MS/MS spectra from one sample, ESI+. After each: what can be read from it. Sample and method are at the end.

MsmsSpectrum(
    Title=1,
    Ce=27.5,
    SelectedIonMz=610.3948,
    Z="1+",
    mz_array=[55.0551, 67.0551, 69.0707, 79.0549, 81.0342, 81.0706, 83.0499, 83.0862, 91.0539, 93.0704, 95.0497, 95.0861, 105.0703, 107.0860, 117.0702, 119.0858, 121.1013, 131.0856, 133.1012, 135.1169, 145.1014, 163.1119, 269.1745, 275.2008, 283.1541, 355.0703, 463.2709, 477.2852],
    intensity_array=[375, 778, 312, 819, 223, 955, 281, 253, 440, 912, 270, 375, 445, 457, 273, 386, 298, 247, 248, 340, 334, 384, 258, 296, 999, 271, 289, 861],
    ann=["C4H7+", "C5H7+", "C5H9+", "C6H7+", "C5H5O+", "C6H9+", "C5H7O+", "C6H11+", "C7H7+", "C7H9+", "C6H7O+", "C7H11+", "C8H9+", "C8H11+", "C9H9+", "C9H11+", "C9H13+", "C10H11+", "C10H13+", "C10H15+", "C11H13+", "C11H15O+", "C15H25O4+", "C18H27O2+", "C15H23O5+", "", "C26H39O7+", "C27H41O7+"]
)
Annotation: Ion C33H56NO9+, likely [M+NH4]+ of C33H52O9; structure open.

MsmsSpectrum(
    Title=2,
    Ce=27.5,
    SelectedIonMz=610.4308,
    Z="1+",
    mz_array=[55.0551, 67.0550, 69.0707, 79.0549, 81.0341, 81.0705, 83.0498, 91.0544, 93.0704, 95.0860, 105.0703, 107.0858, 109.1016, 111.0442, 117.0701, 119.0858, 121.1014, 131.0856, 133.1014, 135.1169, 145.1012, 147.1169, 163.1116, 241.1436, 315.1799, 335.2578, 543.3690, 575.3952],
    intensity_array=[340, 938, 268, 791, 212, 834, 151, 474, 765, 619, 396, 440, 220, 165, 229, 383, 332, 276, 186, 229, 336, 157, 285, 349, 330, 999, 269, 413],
    ann=["C4H7+", "C5H7+", "C5H9+", "C6H7+", "C5H5O+", "C6H9+", "C5H7O+", "C7H7+", "C7H9+", "C7H11+", "C8H9+", "C8H11+", "C8H13+", "C6H7O2+", "C9H9+", "C9H11+", "C9H13+", "C10H11+", "C10H13+", "C10H15+", "C11H13+", "C11H15+", "C11H15O+", "C13H21O4+", "C16H27O6+", "C21H35O3+", "C33H51O6+", "C34H55O7+"]
)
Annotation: Ion C34H60NO8+, likely [M+NH4]+ of C34H56O8; structure open.

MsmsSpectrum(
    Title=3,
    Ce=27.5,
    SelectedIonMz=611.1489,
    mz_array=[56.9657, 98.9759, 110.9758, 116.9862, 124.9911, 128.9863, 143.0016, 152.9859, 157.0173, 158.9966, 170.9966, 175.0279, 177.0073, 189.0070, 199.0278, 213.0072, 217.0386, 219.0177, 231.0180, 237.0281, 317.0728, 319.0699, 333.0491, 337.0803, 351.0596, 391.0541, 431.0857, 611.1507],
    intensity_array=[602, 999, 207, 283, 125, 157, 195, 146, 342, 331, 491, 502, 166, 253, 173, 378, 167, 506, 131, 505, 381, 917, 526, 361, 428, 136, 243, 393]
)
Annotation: Unknown.

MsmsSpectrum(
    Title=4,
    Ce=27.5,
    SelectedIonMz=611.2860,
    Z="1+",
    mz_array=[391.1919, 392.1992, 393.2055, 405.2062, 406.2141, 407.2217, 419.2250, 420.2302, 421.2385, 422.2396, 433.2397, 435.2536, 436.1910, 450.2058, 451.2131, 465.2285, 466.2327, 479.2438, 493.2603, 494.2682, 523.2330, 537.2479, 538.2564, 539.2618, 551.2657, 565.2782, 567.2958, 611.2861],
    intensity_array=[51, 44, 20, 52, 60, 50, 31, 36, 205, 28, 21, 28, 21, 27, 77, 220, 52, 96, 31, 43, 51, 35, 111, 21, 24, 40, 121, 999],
    ann=["", "", "", "C26H29O4+", "C24H28N3O3+", "", "C28H27N4+", "C25H30N3O3+", "", "", "", "C28H35O4+", "C29H26NO3+", "", "", "", "", "", "", "", "", "", "", "", "C33H35N4O4+", "", "", "precursor"]
)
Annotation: Ion C35H39N4O6+, likely [M+H]+ of C35H38N4O6; structure open. Class: Tetrapyrroles and derivatives.
Possible structures for C35H38N4O6 [M+H]+ (probability): CCC1=C(C)C2=NC1=CC1=NC(=C(CC(=O)OC)C3=NC(=CC4=NC(=C2)C(CC)=C4C)C(C)C3CCC(=O)O)C(C(=O)O)=C1C (in silico): 0.06; CCC1c2cc3[nH]c4c(c3C)C(=O)C(C(=O)O)c4c3nc(cc4[nH]c(cc(n2)C1C)c(C(C)=O)c4C)C(C)C3CCC(=O)OC: 0.06; something else: 0.88

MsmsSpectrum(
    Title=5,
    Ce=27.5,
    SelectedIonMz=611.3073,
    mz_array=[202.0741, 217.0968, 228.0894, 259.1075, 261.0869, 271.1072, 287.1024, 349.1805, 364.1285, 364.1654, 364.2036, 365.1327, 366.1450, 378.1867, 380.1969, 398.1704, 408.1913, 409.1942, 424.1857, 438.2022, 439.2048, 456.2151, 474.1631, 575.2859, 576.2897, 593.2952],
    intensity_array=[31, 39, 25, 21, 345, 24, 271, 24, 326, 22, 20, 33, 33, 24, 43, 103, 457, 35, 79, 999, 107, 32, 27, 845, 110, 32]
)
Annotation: No confident match or formula.

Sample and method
Organism listed for the study: Lygodium japonicum
Acquired on: Q Exactive
Project: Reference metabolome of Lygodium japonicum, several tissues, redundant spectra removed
